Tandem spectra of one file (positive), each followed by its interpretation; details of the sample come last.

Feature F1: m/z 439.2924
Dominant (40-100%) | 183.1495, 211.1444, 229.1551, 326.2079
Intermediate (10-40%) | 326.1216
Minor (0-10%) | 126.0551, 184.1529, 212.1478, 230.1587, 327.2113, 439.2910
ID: C22H39N4O5+; most likely C22H38N4O5 as [M+H]+. No structure assigned. Estimated probability 0.99. Eluted at 3.1 min.
Candidates for C22H38N4O5 [M+H]+, with the chance of each: CC(C)CC(N)C(=O)N1CCCC1C(=O)N1CCCC1C(=O)NC(CC(C)C)C(=O)O, p=9%; CCC(C)C(N)C(=O)N1CCCC1C(=O)N1CCCC1C(=O)NC(CC(C)C)C(=O)O (in silico), p=7%; CCC(C)C(NC(=O)C1CCCN1C(=O)C1CCCN1C(=O)C(N)CC(C)C)C(=O)O (in silico), p=4%; CCC(C)C(N)C(=O)N1CCCC1C(=O)N1CCCC1C(=O)NC(C(=O)O)C(C)CC (in silico), p=4%; not listed, p=76%

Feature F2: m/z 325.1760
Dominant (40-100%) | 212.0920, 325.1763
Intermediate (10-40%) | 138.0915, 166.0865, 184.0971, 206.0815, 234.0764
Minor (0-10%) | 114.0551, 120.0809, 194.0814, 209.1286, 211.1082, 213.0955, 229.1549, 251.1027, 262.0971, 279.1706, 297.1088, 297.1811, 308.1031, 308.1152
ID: The ion is C16H25N2O5+. Estimated probability 0.94. Eluted at 3.1 min.

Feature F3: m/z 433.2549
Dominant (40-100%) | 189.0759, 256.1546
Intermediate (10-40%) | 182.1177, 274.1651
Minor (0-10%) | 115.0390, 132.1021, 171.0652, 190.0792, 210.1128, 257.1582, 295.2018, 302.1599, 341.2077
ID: Assigned ions: 274.1651 C13H24NO5+, 256.1546 C13H22NO4+, 189.0759 C8H13O5+, 182.1177 C10H16NO2+. C20H37N2O8+; most likely C20H36N2O8 as [M+H]+. No structure assigned. Class: Carboxylic acids and derivatives. Estimated probability 0.92. Eluted at 3.6 min.

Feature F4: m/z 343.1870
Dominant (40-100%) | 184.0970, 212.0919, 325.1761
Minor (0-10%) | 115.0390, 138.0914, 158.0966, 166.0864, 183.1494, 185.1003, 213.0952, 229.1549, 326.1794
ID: Peaks explained: 325.1761 C16H25N2O5+, 212.0919 C10H14NO4+, 184.0970 C9H14NO3+, 158.0966 C11H12N+. C16H27N2O6+; most likely C16H26N2O6 as [M+H]+. No structure assigned. Estimated probability 0.99. Eluted at 3.1 min.
Candidates for C16H26N2O6 [M+H]+, with the chance of each: CCC(C)C(NC(=O)C1CCCN1C(=O)CCCC(=O)O)C(=O)O (in silico), p=7%; CC(C)CC(NC(=O)C1CCCN1C(=O)CCCC(=O)O)C(=O)O (in silico), p=5%; not listed, p=88%

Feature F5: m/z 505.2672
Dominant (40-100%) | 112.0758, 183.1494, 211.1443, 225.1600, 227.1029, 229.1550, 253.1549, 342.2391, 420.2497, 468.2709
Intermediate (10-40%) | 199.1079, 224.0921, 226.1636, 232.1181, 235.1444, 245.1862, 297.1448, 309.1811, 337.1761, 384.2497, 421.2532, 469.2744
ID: Assigned ions: 229.1550 C11H21N2O3+, 225.1600 C12H21N2O2+, 112.0758 C6H10NO+. C25H37N4O7+; most likely C25H36N4O7 as [M+H]+. No structure assigned. Estimated probability 0.98. Eluted at 3.1 min.

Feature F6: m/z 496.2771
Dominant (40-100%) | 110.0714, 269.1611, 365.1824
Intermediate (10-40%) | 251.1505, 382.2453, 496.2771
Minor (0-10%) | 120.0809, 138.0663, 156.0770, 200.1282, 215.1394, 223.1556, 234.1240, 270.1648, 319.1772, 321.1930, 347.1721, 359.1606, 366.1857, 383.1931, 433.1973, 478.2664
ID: C23H38N5O7+; most likely C23H37N5O7 as [M+H]+. No structure assigned. Class: Carboxylic acids and derivatives. Estimated probability 0.99. Eluted at 3.4 min.

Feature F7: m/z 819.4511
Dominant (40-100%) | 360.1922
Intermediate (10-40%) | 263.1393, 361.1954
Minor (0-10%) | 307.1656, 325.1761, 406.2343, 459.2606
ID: No annotation. Eluted at 3.5 min.

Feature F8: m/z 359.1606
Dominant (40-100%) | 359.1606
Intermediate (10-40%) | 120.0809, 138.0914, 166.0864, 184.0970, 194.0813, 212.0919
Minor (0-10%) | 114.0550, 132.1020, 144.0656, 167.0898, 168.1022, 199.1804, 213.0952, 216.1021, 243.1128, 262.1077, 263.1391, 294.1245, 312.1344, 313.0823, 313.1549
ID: Peaks explained: 313.1549 C18H21N2O3+, 212.0919 C10H14NO4+, 194.0813 C10H12NO3+, 184.0970 C9H14NO3+, 166.0864 C9H12NO2+, 138.0914 C8H12NO+. The ion is C19H23N2O5+. Estimated probability 0.91. Eluted at 3.6 min.

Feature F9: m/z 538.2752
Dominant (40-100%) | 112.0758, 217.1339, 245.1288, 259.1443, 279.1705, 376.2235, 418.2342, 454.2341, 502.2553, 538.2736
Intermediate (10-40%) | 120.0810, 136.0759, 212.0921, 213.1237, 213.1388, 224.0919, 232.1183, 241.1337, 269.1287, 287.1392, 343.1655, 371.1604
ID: Assigned ions: 502.2553 C26H36N3O7+, 259.1443 C15H19N2O2+, 245.1288 C14H17N2O2+, 112.0758 C6H10NO+. C26H40N3O9+; most likely C26H39N3O9 as [M+H]+. No structure assigned. Class: Carboxylic acids and derivatives. Estimated probability 0.97. Eluted at 3.6 min.

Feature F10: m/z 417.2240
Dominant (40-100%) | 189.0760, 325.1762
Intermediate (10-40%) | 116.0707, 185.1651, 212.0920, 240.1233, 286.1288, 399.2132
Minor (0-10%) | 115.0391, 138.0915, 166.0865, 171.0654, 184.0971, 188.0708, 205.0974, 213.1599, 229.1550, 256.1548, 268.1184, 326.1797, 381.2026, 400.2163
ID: C19H33N2O8+; most likely C19H32N2O8 as [M+H]+. No structure assigned. Class: Carboxylic acids and derivatives. Estimated probability 0.99. Eluted at 3.2 min.

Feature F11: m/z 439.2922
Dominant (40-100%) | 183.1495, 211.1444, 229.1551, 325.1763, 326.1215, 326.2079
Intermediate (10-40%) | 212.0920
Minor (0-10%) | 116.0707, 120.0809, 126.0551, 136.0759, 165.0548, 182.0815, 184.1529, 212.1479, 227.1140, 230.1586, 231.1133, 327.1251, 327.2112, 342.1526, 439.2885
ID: Fragments: 326.2079 C16H28N3O4+, 229.1551 C11H21N2O3+. C22H39N4O5+; most likely C22H38N4O5 as [M+H]+. No structure assigned. Class: Polypeptides. Estimated probability 0.95. Eluted at 3.2 min.
Candidates for C22H38N4O5 [M+H]+, with the chance of each: CC(C)CC(N)C(=O)N1CCCC1C(=O)N1CCCC1C(=O)NC(CC(C)C)C(=O)O, p=9%; CCC(C)C(N)C(=O)N1CCCC1C(=O)N1CCCC1C(=O)NC(CC(C)C)C(=O)O (in silico), p=7%; CCC(C)C(NC(=O)C1CCCN1C(=O)C1CCCN1C(=O)C(N)CC(C)C)C(=O)O (in silico), p=4%; CCC(C)C(N)C(=O)N1CCCC1C(=O)N1CCCC1C(=O)NC(C(=O)O)C(C)CC (in silico), p=4%; not listed, p=76%

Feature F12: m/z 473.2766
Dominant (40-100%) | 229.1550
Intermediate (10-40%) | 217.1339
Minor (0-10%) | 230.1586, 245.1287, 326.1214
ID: C25H37N4O5+; most likely C25H36N4O5 as [M+H]+. No structure assigned. Class: Polypeptides. Estimated probability 0.99. Eluted at 3.5 min.
Candidates for C25H36N4O5 [M+H]+, with the chance of each: CCC(C)C(NC(=O)C1CCCN1C(=O)C(Cc1ccccc1)NC(=O)C1CCCN1)C(=O)O (in silico), p=19%; CC(C)CC(NC(=O)C1CCCN1C(=O)C(Cc1ccccc1)NC(=O)C1CCCN1)C(=O)O (in silico), p=3%; not listed, p=78%

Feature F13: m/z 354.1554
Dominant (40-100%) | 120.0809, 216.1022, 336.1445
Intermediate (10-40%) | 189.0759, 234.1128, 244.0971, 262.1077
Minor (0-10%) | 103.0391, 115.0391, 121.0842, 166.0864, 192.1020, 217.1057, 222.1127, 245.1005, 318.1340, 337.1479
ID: C17H24NO7+; most likely C17H23NO7 as [M+H]+. No structure assigned. Class: Carboxylic acids and derivatives. Estimated probability 1.00. Eluted at 3.2 min.

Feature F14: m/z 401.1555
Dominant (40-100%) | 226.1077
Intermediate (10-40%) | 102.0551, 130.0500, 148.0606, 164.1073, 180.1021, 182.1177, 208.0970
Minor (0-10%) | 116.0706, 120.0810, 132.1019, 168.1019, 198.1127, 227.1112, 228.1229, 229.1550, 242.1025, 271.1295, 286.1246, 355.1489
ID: Assigned ions: 226.1077 C11H16NO4+, 182.1177 C10H16NO2+, 148.0606 C5H10NO4+. C17H25N2O9+; most likely C17H24N2O9 as [M+H]+. No structure assigned. Estimated probability 0.85. Eluted at 3.5 min.

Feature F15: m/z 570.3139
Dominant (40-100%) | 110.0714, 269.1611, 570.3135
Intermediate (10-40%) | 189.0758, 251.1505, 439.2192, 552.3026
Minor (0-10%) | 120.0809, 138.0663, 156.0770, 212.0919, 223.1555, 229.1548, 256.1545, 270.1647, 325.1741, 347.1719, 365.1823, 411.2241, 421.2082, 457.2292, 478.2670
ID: Main product ions: 269.1611 C12H21N4O3+, 110.0714 C5H8N3+. C26H44N5O9+; most likely C26H43N5O9 as [M+H]+. No structure assigned. Estimated probability 0.98. Eluted at 3.5 min.

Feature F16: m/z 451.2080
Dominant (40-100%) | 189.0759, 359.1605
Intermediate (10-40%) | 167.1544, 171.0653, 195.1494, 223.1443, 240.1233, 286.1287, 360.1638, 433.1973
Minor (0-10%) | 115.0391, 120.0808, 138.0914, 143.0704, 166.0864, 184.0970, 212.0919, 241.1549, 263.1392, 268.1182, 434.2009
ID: C22H31N2O8+; most likely C22H30N2O8 as [M+H]+. No structure assigned. Class: Carboxylic acids and derivatives. Estimated probability 1.00. Eluted at 3.5 min.

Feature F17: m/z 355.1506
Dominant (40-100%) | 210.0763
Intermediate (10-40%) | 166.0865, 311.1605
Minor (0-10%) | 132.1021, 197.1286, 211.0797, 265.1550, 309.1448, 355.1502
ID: Fragment formulas: 311.1605 C15H23N2O5+, 309.1448 C15H21N2O5+, 210.0763 C10H12NO4+, 166.0865 C9H12NO2+. C16H23N2O7+; most likely C16H22N2O7 as [M+H]+. No structure assigned. Estimated probability 0.93. Eluted at 3.2 min.

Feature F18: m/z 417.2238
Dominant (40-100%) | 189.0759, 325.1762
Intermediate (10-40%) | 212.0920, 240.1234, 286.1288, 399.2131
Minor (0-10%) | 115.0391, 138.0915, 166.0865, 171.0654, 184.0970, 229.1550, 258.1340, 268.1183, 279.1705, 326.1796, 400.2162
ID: C19H33N2O8+; most likely C19H32N2O8 as [M+H]+. No structure assigned. Class: Carboxylic acids and derivatives. Estimated probability 1.00. Eluted at 3.1 min.

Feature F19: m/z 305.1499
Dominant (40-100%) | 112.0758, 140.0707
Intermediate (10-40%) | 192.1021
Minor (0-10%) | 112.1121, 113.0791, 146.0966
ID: C16H21N2O4+; most likely C16H20N2O4 as [M+H]+. No structure assigned. Class: Carboxylic acids and derivatives. Estimated probability 0.99. Eluted at 3.2 min.
Candidates for C16H20N2O4 [M+H]+, with the chance of each: CC(=O)N1CCCC1C(=O)NC(Cc1ccccc1)C(=O)O, p=28%; CC(=O)NC(Cc1ccccc1)C(=O)N1CCCC1C(=O)O, p=6%; not listed, p=66%

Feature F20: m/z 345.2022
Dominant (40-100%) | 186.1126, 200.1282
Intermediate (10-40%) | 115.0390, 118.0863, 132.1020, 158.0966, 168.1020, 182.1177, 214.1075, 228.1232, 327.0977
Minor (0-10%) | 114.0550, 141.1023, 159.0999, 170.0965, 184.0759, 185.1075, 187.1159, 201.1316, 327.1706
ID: Assigned ions: 214.1075 C10H16NO4+, 200.1282 C10H18NO3+, 186.1126 C9H16NO3+, 158.0966 C11H12N+. C16H29N2O6+; most likely C16H28N2O6 as [M+H]+. No structure assigned. Class: Carboxylic acids and derivatives. Estimated probability 0.99. Eluted at 3.5 min.

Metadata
Organism or sample type: Viridibacillus sp. OK051
Instrument: Q Exactive
Strain: Viridibacillus sp. OK051
Material: culture supernatant
Extract: methanol-water (1:1)
Method: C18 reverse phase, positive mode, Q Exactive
Medium: R2A
Title: Populus trees 153 microbial isolates
Accession: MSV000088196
